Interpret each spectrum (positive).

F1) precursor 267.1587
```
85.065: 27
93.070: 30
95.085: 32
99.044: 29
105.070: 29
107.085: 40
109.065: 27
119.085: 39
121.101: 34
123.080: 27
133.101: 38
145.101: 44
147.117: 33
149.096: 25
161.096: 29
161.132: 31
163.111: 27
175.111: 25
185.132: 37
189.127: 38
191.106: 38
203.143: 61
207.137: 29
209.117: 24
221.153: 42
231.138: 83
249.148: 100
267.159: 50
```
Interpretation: Ion formula C15H23O4+; adduct and structure open. Likely class: Prenol lipids. (p = 1.00). It comes off at 388 s.
Fragment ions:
- 85.065: C5H9O+
- 93.070: C7H9+
- 95.085: C7H11+
- 99.044: C5H7O2+
- 105.070: C8H9+
- 107.085: C8H11+
- 109.065: C7H9O+
- 119.085: C9H11+
- 123.080: C8H11O+
- 149.096: C10H13O+
- 161.096: C11H13O+
- 161.132: C12H17+
- 163.111: C11H15O+
- 175.111: C12H15O+ (loss of C3H8O3)
- 185.132: C14H17+ (loss of CH6O4)
- 189.127: C13H17O+ (loss of C2H6O3)
- 191.106: C12H15O2+ (loss of C3H8O2)
- 203.143: C14H19O+ (loss of CH2O2 + H2O)
- 207.137: C13H19O2+ (loss of C2H4O2)
- 209.117: C12H17O3+ (loss of C3H6O)
- 221.153: C14H21O2+ (loss of CH2O2)
- 231.138: C15H19O2+ (loss of 2 H2O)
- 249.148: C15H21O3+ (loss of H2O)
- 267.159: precursor

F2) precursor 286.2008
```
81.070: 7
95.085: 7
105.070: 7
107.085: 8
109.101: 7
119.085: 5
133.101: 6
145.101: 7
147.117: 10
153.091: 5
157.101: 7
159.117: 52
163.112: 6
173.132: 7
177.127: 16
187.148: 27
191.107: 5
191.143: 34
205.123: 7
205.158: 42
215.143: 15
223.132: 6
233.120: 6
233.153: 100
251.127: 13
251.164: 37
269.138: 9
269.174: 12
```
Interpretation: C15H28NO4+; most likely C15H24O4 as [M+NH4]+. No structure assigned. Likely class: Prenol lipids. (p = 0.99). It comes off at 362 s.
Fragment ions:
- 81.070: C6H9+
- 95.085: C7H11+
- 105.070: C8H9+
- 107.085: C8H11+
- 109.101: C8H13+
- 119.085: C9H11+
- 153.091: C9H13O2+
- 157.101: C12H13+
- 173.132: C13H17+
- 177.127: C12H17O+
- 187.148: C14H19+ (loss of CH9NO4)
- 191.107: C12H15O2+ (loss of C3H13NO2)
- 191.143: C13H19O+ (loss of C2H9NO3)
- 205.158: C14H21O+ (loss of CH7NO3)
- 215.143: C15H19O+ (loss of H9NO3)
- 223.132: C13H19O3+ (loss of C2H9NO)
- 233.153: C15H21O2+ (loss of 2 H2O + NH3)
- 251.164: C15H23O3+ (loss of H2O + NH3)
- 269.174: C15H25O4+ (loss of NH3)

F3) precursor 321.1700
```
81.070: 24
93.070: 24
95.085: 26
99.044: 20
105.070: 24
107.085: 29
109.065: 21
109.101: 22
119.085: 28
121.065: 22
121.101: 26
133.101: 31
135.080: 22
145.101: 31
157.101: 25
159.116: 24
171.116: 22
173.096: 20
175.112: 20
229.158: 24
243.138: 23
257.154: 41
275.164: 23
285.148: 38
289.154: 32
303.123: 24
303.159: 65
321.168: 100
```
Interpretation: C18H25O5+; most likely C18H24O5 as [M+H]+. No structure assigned. (p = 0.86). It comes off at 344 s.
Fragment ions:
- 81.070: C6H9+
- 93.070: C7H9+
- 95.085: C7H11+
- 99.044: C5H7O2+
- 105.070: C8H9+
- 107.085: C8H11+
- 109.065: C7H9O+
- 109.101: C8H13+
- 119.085: C9H11+
- 121.065: C8H9O+
- 135.080: C9H11O+
- 157.101: C12H13+
- 171.116: C13H15+
- 173.096: C12H13O+
- 175.112: C12H15O+
- 229.158: C16H21O+ (loss of C2H4O4)
- 243.138: C16H19O2+ (loss of C2H6O3)
- 257.154: C17H21O2+ (loss of CH2O2 + H2O)
- 275.164: C17H23O3+ (loss of CH2O2)
- 285.148: C18H21O3+ (loss of 2 H2O)
- 303.159: C18H23O4+ (loss of H2O)
- 321.168: precursor

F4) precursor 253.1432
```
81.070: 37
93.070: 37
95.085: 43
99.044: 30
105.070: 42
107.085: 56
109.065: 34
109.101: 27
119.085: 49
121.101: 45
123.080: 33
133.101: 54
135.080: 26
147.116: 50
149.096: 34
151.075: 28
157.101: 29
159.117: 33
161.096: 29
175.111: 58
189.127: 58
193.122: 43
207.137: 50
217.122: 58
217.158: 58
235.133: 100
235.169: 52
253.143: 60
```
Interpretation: Ion formula C14H21O4+; adduct and structure open. (p = 1.00). It comes off at 341 s.
Fragment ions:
- 81.070: C6H9+
- 93.070: C7H9+
- 95.085: C7H11+
- 99.044: C5H7O2+
- 105.070: C8H9+
- 107.085: C8H11+
- 109.065: C7H9O+
- 109.101: C8H13+
- 119.085: C9H11+
- 123.080: C8H11O+
- 135.080: C9H11O+
- 149.096: C10H13O+
- 151.075: C9H11O2+
- 157.101: C12H13+ (loss of C2H8O4)
- 161.096: C11H13O+ (loss of C3H8O3)
- 175.111: C12H15O+ (loss of C2H6O3)
- 189.127: C13H17O+ (loss of CH2O2 + H2O)
- 193.122: C12H17O2+ (loss of C2H4O2)
- 207.137: C13H19O2+ (loss of CH2O2)
- 217.122: C14H17O2+ (loss of 2 H2O)
- 235.133: C14H19O3+ (loss of H2O)
- 253.143: precursor

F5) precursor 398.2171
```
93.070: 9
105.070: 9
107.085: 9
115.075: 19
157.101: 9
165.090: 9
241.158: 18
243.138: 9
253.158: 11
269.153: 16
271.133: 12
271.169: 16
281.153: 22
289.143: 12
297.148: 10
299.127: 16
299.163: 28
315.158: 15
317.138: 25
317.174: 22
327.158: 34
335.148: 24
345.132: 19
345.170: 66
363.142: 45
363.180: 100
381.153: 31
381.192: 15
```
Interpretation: C20H32NO7+; most likely C20H28O7 as [M+NH4]+. No structure assigned. (p = 0.99). It comes off at 342 s.
Fragment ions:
- 93.070: C7H9+
- 105.070: C8H9+
- 107.085: C8H11+
- 115.075: C6H11O2+
- 157.101: C12H13+
- 165.090: C10H13O2+
- 241.158: C17H21O+
- 253.158: C18H21O+
- 269.153: C18H21O2+
- 271.133: C17H19O3+
- 271.169: C18H23O2+
- 281.153: C19H21O2+
- 289.143: C17H21O4+
- 297.148: C19H21O3+
- 299.127: C18H19O4+ (loss of C2H13NO3)
- 299.163: C19H23O3+ (loss of CH9NO4)
- 315.158: C19H23O4+ (loss of CH9NO3)
- 317.138: C18H21O5+ (loss of C2H11NO2)
- 317.174: C19H25O4+ (loss of CH7NO3)
- 327.158: C20H23O4+ (loss of H9NO3)
- 335.148: C18H23O6+ (loss of C2H9NO)
- 345.170: C20H25O5+ (loss of 2 H2O + NH3)
- 363.180: C20H27O6+ (loss of H2O + NH3)

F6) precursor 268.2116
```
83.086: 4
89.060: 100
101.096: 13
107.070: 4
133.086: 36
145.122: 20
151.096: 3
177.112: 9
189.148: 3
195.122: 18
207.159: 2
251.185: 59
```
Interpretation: C12H26O5, seen as [M+NH4]+; assigned to Tetraethyleneglycol monobutyl ether, CCCCOCCOCCOCCOCCO. Likely class: Organooxygen compounds. (p = 0.92). It comes off at 333 s.
Structure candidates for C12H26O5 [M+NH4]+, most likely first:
- Tetraethyleneglycol monobutyl ether, CCCCOCCOCCOCCOCCO 0.92
- other 0.08
Fragment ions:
- 83.086: C6H11+
- 89.060: C4H9O2+ (*CCOCCO)
- 101.096: C6H13O+ (*CCOCCCC)
- 145.122: C8H17O2+ (*CCOCCOCCCC)
- 195.122: C8H19O5+ (*OCCOCCOCCOCCO)
- 251.185: C12H27O5+ (loss of NH3)

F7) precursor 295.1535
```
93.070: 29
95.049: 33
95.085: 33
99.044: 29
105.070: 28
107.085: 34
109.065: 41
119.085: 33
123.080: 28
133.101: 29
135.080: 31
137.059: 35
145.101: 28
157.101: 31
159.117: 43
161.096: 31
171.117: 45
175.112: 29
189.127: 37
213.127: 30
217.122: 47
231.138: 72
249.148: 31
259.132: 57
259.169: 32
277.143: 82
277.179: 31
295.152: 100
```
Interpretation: C16H23O5+; most likely C16H22O5 as [M+H]+. No structure assigned. (p = 0.82). It comes off at 343 s.
Structure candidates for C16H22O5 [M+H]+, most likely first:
- CC1=C(C=O)OC2OC3(C)CCC4C(C)CCC1C24OO3 0.12
- CC=C1C(=O)OC2OC3(C)CCC4C(C)CCC1C24OO3 0.03
- other 0.85
Fragment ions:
- 93.070: C7H9+
- 95.049: C6H7O+
- 95.085: C7H11+
- 99.044: C5H7O2+
- 105.070: C8H9+
- 107.085: C8H11+
- 109.065: C7H9O+
- 119.085: C9H11+
- 123.080: C8H11O+
- 135.080: C9H11O+
- 137.059: C8H9O2+
- 157.101: C12H13+
- 161.096: C11H13O+
- 171.117: C13H15+
- 175.112: C12H15O+
- 189.127: C13H17O+
- 213.127: C15H17O+ (loss of CH6O4)
- 217.122: C14H17O2+ (loss of C2H6O3)
- 231.138: C15H19O2+ (loss of CH2O2 + H2O)
- 249.148: C15H21O3+ (loss of CH2O2)
- 259.132: C16H19O3+ (loss of 2 H2O)
- 277.143: C16H21O4+ (loss of H2O)
- 295.152: precursor

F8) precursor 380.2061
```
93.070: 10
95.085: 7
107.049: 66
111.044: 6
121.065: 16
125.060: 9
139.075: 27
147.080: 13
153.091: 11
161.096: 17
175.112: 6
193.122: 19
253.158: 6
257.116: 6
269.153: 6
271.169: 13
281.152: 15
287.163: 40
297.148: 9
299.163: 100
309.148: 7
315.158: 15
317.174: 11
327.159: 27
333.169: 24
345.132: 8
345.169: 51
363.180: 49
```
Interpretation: C20H30NO6+; most likely C20H26O6 as [M+NH4]+. No structure assigned. Likely class: Prenol lipids. (p = 0.99). It comes off at 373 s.
Fragment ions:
- 93.070: C7H9+
- 95.085: C7H11+
- 107.049: C7H7O+
- 111.044: C6H7O2+
- 121.065: C8H9O+
- 125.060: C7H9O2+
- 139.075: C8H11O2+
- 147.080: C10H11O+
- 153.091: C9H13O2+
- 161.096: C11H13O+
- 175.112: C12H15O+
- 193.122: C12H17O2+
- 253.158: C18H21O+
- 269.153: C18H21O2+
- 271.169: C18H23O2+
- 281.152: C19H21O2+ (loss of CH9NO4)
- 287.163: C18H23O3+ (loss of C2H7NO3)
- 297.148: C19H21O3+ (loss of CH9NO3)
- 299.163: C19H23O3+ (loss of CH7NO3)
- 309.148: C20H21O3+ (loss of H9NO3)
- 315.158: C19H23O4+ (loss of CH7NO2)
- 317.174: C19H25O4+ (loss of CH5NO2)
- 327.159: C20H23O4+ (loss of 2 H2O + NH3)
- 333.169: C19H25O5+ (loss of CH5NO)
- 345.169: C20H25O5+ (loss of H2O + NH3)
- 363.180: C20H27O6+ (loss of NH3)

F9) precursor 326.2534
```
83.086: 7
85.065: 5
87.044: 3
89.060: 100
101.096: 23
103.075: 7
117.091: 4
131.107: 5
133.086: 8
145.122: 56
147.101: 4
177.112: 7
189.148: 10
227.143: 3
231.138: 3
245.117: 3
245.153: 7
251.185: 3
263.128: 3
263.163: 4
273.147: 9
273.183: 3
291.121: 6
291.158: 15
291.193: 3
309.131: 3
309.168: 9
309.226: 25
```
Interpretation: C15H36NO6+; most likely C15H32O6 as [M+NH4]+. No structure assigned. Likely class: Organooxygen compounds. (p = 0.96). It comes off at 386 s.
Structure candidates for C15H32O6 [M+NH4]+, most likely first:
- CCCCOCCOCCOCCOCCOCCCO (in silico) 0.09
- CCCCOCCOCCOCCOCCOCC(C)O (in silico) 0.03
- other 0.88
Fragment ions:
- 83.086: C6H11+
- 85.065: C5H9O+
- 89.060: C4H9O2+
- 101.096: C6H13O+
- 103.075: C5H11O2+
- 117.091: C6H13O2+
- 131.107: C7H15O2+
- 145.122: C8H17O2+
- 147.101: C7H15O3+
- 177.112: C8H17O4+
- 309.226: C15H33O6+ (loss of NH3)

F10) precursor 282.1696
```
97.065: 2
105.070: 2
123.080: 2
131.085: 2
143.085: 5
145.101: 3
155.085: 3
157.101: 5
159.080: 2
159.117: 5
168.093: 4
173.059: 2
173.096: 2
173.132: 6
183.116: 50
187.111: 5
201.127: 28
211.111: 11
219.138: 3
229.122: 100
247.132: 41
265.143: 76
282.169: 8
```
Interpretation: Ion formula C15H24NO4+; adduct and structure open. Likely class: Prenol lipids. (p = 1.00). It comes off at 360 s.
Fragment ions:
- 143.085: C11H11+
- 157.101: C12H13+
- 173.132: C13H17+
- 183.116: C14H15+ (loss of CH9NO4)
- 187.111: C13H15O+ (loss of C2H9NO3)
- 201.127: C14H17O+ (loss of CH7NO3)
- 211.111: C15H15O+ (loss of H9NO3)
- 229.122: C15H17O2+ (loss of 2 H2O + NH3)
- 247.132: C15H19O3+ (loss of H2O + NH3)
- 265.143: C15H21O4+ (loss of NH3)
- 282.169: precursor

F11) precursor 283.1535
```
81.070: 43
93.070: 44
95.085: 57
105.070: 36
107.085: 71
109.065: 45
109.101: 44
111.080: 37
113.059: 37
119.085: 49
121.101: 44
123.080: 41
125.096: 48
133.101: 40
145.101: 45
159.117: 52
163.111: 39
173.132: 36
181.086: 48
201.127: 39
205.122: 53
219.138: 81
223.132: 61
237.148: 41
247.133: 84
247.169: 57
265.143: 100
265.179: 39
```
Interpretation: Ion formula C15H23O5+; adduct and structure open. (p = 1.00). It comes off at 387 s.
Fragment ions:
- 81.070: C6H9+
- 93.070: C7H9+
- 95.085: C7H11+
- 105.070: C8H9+
- 107.085: C8H11+
- 109.065: C7H9O+
- 109.101: C8H13+
- 111.080: C7H11O+
- 113.059: C6H9O2+
- 119.085: C9H11+
- 123.080: C8H11O+
- 125.096: C8H13O+
- 163.111: C11H15O+
- 173.132: C13H17+
- 181.086: C10H13O3+
- 201.127: C14H17O+ (loss of CH6O4)
- 205.122: C13H17O2+ (loss of C2H6O3)
- 219.138: C14H19O2+ (loss of CH2O2 + H2O)
- 223.132: C13H19O3+ (loss of C2H4O2)
- 237.148: C14H21O3+ (loss of CH2O2)
- 247.133: C15H19O3+ (loss of 2 H2O)
- 265.143: C15H21O4+ (loss of H2O)

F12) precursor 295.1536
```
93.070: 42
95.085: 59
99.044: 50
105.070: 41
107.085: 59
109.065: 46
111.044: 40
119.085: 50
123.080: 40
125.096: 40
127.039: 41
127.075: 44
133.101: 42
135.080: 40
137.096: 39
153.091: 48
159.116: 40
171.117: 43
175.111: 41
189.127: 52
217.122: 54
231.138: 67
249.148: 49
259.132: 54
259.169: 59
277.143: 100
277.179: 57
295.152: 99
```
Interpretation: C16H23O5+; most likely C16H22O5 as [M+H]+. No structure assigned. (p = 0.81). It comes off at 368 s.
Structure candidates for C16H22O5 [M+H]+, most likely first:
- CC1=C(C=O)OC2OC3(C)CCC4C(C)CCC1C24OO3 0.12
- CC=C1C(=O)OC2OC3(C)CCC4C(C)CCC1C24OO3 0.03
- other 0.85
Fragment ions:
- 93.070: C7H9+
- 95.085: C7H11+
- 99.044: C5H7O2+
- 105.070: C8H9+
- 107.085: C8H11+
- 109.065: C7H9O+
- 111.044: C6H7O2+
- 119.085: C9H11+
- 123.080: C8H11O+
- 125.096: C8H13O+
- 127.039: C6H7O3+
- 127.075: C7H11O2+
- 135.080: C9H11O+
- 137.096: C9H13O+
- 153.091: C9H13O2+
- 171.117: C13H15+
- 175.111: C12H15O+
- 189.127: C13H17O+
- 217.122: C14H17O2+ (loss of C2H6O3)
- 231.138: C15H19O2+ (loss of CH2O2 + H2O)
- 249.148: C15H21O3+ (loss of CH2O2)
- 259.132: C16H19O3+ (loss of 2 H2O)
- 277.143: C16H21O4+ (loss of H2O)
- 295.152: precursor

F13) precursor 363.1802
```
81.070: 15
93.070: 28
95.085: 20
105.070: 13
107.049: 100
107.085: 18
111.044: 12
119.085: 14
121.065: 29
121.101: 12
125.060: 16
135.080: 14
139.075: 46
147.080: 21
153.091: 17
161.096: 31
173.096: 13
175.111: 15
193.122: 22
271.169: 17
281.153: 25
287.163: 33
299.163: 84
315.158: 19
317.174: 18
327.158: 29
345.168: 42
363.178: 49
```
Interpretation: Ion formula C20H27O6+; adduct and structure open. (p = 1.00). It comes off at 373 s.
Fragment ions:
- 81.070: C6H9+
- 93.070: C7H9+
- 95.085: C7H11+
- 105.070: C8H9+
- 107.049: C7H7O+
- 107.085: C8H11+
- 111.044: C6H7O2+
- 119.085: C9H11+
- 121.065: C8H9O+
- 125.060: C7H9O2+
- 135.080: C9H11O+
- 139.075: C8H11O2+
- 147.080: C10H11O+
- 153.091: C9H13O2+
- 161.096: C11H13O+
- 173.096: C12H13O+
- 175.111: C12H15O+
- 193.122: C12H17O2+
- 271.169: C18H23O2+ (loss of C2H4O4)
- 281.153: C19H21O2+ (loss of CH6O4)
- 287.163: C18H23O3+ (loss of C2H4O3)
- 299.163: C19H23O3+ (loss of CH2O2 + H2O)
- 315.158: C19H23O4+ (loss of CH4O2)
- 317.174: C19H25O4+ (loss of CH2O2)
- 327.158: C20H23O4+ (loss of 2 H2O)
- 345.168: C20H25O5+ (loss of H2O)
- 363.178: precursor

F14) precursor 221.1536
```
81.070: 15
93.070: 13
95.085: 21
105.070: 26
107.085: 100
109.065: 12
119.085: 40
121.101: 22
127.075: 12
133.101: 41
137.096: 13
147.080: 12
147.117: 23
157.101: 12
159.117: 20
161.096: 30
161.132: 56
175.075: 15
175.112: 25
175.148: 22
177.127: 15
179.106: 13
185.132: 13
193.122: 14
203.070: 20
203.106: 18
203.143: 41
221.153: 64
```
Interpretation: Ion formula C14H21O2+; adduct and structure open. (p = 1.00). It comes off at 355 s.
Fragment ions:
- 81.070: C6H9+
- 93.070: C7H9+
- 95.085: C7H11+
- 105.070: C8H9+
- 107.085: C8H11+
- 109.065: C7H9O+
- 119.085: C9H11+
- 127.075: C7H11O2+ (loss of C7H10)
- 137.096: C9H13O+ (loss of C5H8O)
- 147.080: C10H11O+ (loss of C4H10O)
- 157.101: C12H13+ (loss of C2H8O2)
- 161.096: C11H13O+ (loss of C3H8O)
- 161.132: C12H17+ (loss of C2H4O2)
- 175.112: C12H15O+ (loss of C2H6O)
- 175.148: C13H19+ (loss of CH2O2)
- 177.127: C12H17O+ (loss of C2H4O)
- 179.106: C11H15O2+ (loss of C3H6)
- 185.132: C14H17+ (loss of 2 H2O)
- 193.122: C12H17O2+ (loss of C2H4)
- 203.143: C14H19O+ (loss of H2O)
- 221.153: precursor

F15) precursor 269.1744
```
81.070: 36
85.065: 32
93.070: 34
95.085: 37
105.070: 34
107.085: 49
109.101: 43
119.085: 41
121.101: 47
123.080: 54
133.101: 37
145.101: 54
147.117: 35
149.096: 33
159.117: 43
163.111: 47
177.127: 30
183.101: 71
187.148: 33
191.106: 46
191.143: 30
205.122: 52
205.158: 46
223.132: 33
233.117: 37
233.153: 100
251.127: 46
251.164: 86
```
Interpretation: C15H25O4+; most likely C15H24O4 as [M+H]+. No structure assigned. (p = 0.84). It comes off at 365 s.
Structure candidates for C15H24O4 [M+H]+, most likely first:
- Deoxydihydro-artemisinin, CC1CCC2C(C)C(O)OC3OC4(C)CCC1C32O4 0.07
- CC1CCC2C(C)COC3OC4(C)CCC1C32OO4 0.03
- other 0.90
Fragment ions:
- 81.070: C6H9+
- 85.065: C5H9O+
- 93.070: C7H9+
- 95.085: C7H11+
- 105.070: C8H9+
- 107.085: C8H11+
- 109.101: C8H13+
- 119.085: C9H11+
- 123.080: C8H11O+
- 149.096: C10H13O+
- 163.111: C11H15O+
- 177.127: C12H17O+ (loss of C3H8O3)
- 183.101: C10H15O3+ (loss of C5H10O)
- 187.148: C14H19+ (loss of CH6O4)
- 191.106: C12H15O2+ (loss of C3H10O2)
- 191.143: C13H19O+ (loss of C2H6O3)
- 205.122: C13H17O2+ (loss of C2H8O2)
- 205.158: C14H21O+ (loss of CH2O2 + H2O)
- 223.132: C13H19O3+ (loss of C2H6O)
- 233.153: C15H21O2+ (loss of 2 H2O)
- 251.164: C15H23O3+ (loss of H2O)

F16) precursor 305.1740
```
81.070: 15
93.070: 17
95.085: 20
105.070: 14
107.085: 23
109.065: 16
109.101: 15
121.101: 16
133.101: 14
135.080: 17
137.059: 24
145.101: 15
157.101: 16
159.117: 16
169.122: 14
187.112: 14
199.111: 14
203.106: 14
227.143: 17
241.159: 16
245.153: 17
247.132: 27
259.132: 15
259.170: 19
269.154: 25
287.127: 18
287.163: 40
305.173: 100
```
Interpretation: Ion formula C18H25O4+; adduct and structure open. (p = 0.98). It comes off at 367 s.
Fragment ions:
- 81.070: C6H9+
- 93.070: C7H9+
- 95.085: C7H11+
- 105.070: C8H9+
- 107.085: C8H11+
- 109.065: C7H9O+
- 109.101: C8H13+
- 135.080: C9H11O+
- 137.059: C8H9O2+
- 157.101: C12H13+
- 169.122: C10H17O2+
- 187.112: C13H15O+
- 199.111: C14H15O+
- 203.106: C13H15O2+
- 227.143: C16H19O+ (loss of C2H6O3)
- 241.159: C17H21O+ (loss of CH2O2 + H2O)
- 245.153: C16H21O2+ (loss of C2H4O2)
- 247.132: C15H19O3+ (loss of C3H6O)
- 259.132: C16H19O3+ (loss of C2H6O)
- 259.170: C17H23O2+ (loss of CH2O2)
- 269.154: C18H21O2+ (loss of 2 H2O)
- 287.163: C18H23O3+ (loss of H2O)
- 305.173: precursor

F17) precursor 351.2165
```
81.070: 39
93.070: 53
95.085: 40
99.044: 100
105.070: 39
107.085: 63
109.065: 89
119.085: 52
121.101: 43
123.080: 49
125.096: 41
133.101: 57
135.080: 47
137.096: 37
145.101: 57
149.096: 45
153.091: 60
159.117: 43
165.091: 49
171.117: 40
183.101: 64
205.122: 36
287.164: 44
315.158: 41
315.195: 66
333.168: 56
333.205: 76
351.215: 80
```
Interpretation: Ion formula C20H31O5+; adduct and structure open. (p = 1.00). It comes off at 380 s.
Fragment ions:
- 81.070: C6H9+
- 93.070: C7H9+
- 95.085: C7H11+
- 99.044: C5H7O2+
- 105.070: C8H9+
- 107.085: C8H11+
- 109.065: C7H9O+
- 119.085: C9H11+
- 123.080: C8H11O+
- 125.096: C8H13O+
- 135.080: C9H11O+
- 137.096: C9H13O+
- 149.096: C10H13O+
- 153.091: C9H13O2+
- 165.091: C10H13O2+
- 171.117: C13H15+
- 183.101: C10H15O3+
- 205.122: C13H17O2+
- 287.164: C18H23O3+ (loss of C2H8O2)
- 315.195: C20H27O3+ (loss of 2 H2O)
- 333.205: C20H29O4+ (loss of H2O)
- 351.215: precursor

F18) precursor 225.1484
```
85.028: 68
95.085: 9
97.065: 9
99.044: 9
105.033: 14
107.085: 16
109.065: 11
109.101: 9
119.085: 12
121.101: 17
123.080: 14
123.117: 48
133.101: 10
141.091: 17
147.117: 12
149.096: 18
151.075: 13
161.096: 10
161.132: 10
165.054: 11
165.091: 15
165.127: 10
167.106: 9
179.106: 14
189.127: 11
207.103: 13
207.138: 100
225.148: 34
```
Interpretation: Ion formula C13H21O3+; adduct and structure open. (p = 1.00). It comes off at 352 s.
Fragment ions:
- 85.028: C4H5O2+
- 95.085: C7H11+
- 97.065: C6H9O+
- 99.044: C5H7O2+
- 105.033: C7H5O+
- 107.085: C8H11+
- 109.065: C7H9O+
- 109.101: C8H13+
- 119.085: C9H11+
- 123.080: C8H11O+
- 123.117: C9H15+
- 141.091: C8H13O2+ (loss of C5H8O)
- 149.096: C10H13O+ (loss of C3H8O2)
- 151.075: C9H11O2+ (loss of C4H10O)
- 161.096: C11H13O+ (loss of C2H8O2)
- 161.132: C12H17+ (loss of CH2O2 + H2O)
- 165.091: C10H13O2+ (loss of C3H8O)
- 165.127: C11H17O+ (loss of C2H4O2)
- 167.106: C10H15O2+ (loss of C3H6O)
- 179.106: C11H15O2+ (loss of C2H6O)
- 189.127: C13H17O+ (loss of 2 H2O)
- 207.138: C13H19O2+ (loss of H2O)
- 225.148: precursor

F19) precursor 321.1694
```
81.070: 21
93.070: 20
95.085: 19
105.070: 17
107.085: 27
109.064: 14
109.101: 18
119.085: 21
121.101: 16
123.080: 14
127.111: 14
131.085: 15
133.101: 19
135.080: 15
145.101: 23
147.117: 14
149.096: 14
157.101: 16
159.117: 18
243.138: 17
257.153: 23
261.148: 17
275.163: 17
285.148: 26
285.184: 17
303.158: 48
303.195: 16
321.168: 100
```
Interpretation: Ion formula C18H25O5+; adduct and structure open. (p = 0.99). It comes off at 367 s.
Fragment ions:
- 81.070: C6H9+
- 93.070: C7H9+
- 95.085: C7H11+
- 105.070: C8H9+
- 107.085: C8H11+
- 109.064: C7H9O+
- 109.101: C8H13+
- 119.085: C9H11+
- 123.080: C8H11O+
- 127.111: C8H15O+
- 131.085: C10H11+
- 135.080: C9H11O+
- 149.096: C10H13O+
- 157.101: C12H13+
- 243.138: C16H19O2+ (loss of C2H6O3)
- 257.153: C17H21O2+ (loss of CH2O2 + H2O)
- 261.148: C16H21O3+ (loss of C2H4O2)
- 275.163: C17H23O3+ (loss of CH2O2)
- 285.148: C18H21O3+ (loss of 2 H2O)
- 303.158: C18H23O4+ (loss of H2O)
- 321.168: precursor

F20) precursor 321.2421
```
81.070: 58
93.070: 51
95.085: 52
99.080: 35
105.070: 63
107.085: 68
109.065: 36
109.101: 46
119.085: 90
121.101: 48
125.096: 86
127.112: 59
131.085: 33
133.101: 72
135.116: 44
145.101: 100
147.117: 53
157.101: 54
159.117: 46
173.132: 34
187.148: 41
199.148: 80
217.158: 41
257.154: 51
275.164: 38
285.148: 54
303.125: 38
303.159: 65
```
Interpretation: Ion formula C20H33O3+; adduct and structure open. (p = 1.00). It comes off at 377 s.
Fragment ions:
- 81.070: C6H9+
- 93.070: C7H9+
- 95.085: C7H11+
- 99.080: C6H11O+
- 105.070: C8H9+
- 107.085: C8H11+
- 109.065: C7H9O+
- 109.101: C8H13+
- 119.085: C9H11+
- 125.096: C8H13O+
- 127.112: C8H15O+
- 131.085: C10H11+
- 135.116: C10H15+
- 157.101: C12H13+
- 173.132: C13H17+
- 187.148: C14H19+
- 217.158: C15H21O+

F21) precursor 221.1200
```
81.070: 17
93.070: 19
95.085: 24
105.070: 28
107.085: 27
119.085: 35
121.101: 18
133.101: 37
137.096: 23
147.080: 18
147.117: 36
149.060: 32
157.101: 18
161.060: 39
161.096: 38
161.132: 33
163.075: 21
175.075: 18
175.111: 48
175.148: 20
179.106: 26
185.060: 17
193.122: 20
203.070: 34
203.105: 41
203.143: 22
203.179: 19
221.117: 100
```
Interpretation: Ion formula C13H17O3+; adduct and structure open. (p = 0.92). It comes off at 364 s.
Fragment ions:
- 81.070: C6H9+
- 93.070: C7H9+
- 95.085: C7H11+
- 105.070: C8H9+
- 107.085: C8H11+
- 119.085: C9H11+
- 137.096: C9H13O+ (loss of C4H4O2)
- 147.080: C10H11O+ (loss of C3H6O2)
- 149.060: C9H9O2+ (loss of C4H8O)
- 157.101: C12H13+ (loss of CH2O2 + H2O)
- 161.060: C10H9O2+ (loss of C3H8O)
- 161.096: C11H13O+ (loss of C2H4O2)
- 163.075: C10H11O2+ (loss of C3H6O)
- 175.075: C11H11O2+ (loss of C2H6O)
- 175.111: C12H15O+ (loss of CH2O2)
- 179.106: C11H15O2+ (loss of C2H2O)
- 193.122: C12H17O2+ (loss of CO)
- 203.105: C13H15O2+ (loss of H2O)
- 221.117: precursor

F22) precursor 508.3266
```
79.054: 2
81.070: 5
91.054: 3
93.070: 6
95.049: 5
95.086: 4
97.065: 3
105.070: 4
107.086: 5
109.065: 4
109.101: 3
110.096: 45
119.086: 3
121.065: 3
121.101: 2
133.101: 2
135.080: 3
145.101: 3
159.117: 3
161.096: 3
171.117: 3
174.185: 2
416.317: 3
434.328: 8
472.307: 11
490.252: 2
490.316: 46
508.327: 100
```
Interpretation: Ion formula C28H46NO7+; adduct and structure open. (p = 1.00). It comes off at 380 s.
Fragment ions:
- 79.054: C6H7+
- 81.070: C6H9+
- 91.054: C7H7+
- 93.070: C7H9+
- 95.049: C6H7O+
- 95.086: C7H11+
- 97.065: C6H9O+
- 105.070: C8H9+
- 107.086: C8H11+
- 109.065: C7H9O+
- 109.101: C8H13+
- 110.096: C7H12N+
- 119.086: C9H11+
- 121.065: C8H9O+
- 135.080: C9H11O+
- 161.096: C11H13O+
- 171.117: C13H15+
- 174.185: C10H24NO+
- 416.317: C26H42NO3+ (loss of C2H4O4)
- 472.307: C28H42NO5+ (loss of 2 H2O)
- 490.316: C28H44NO6+ (loss of H2O)
- 508.327: precursor
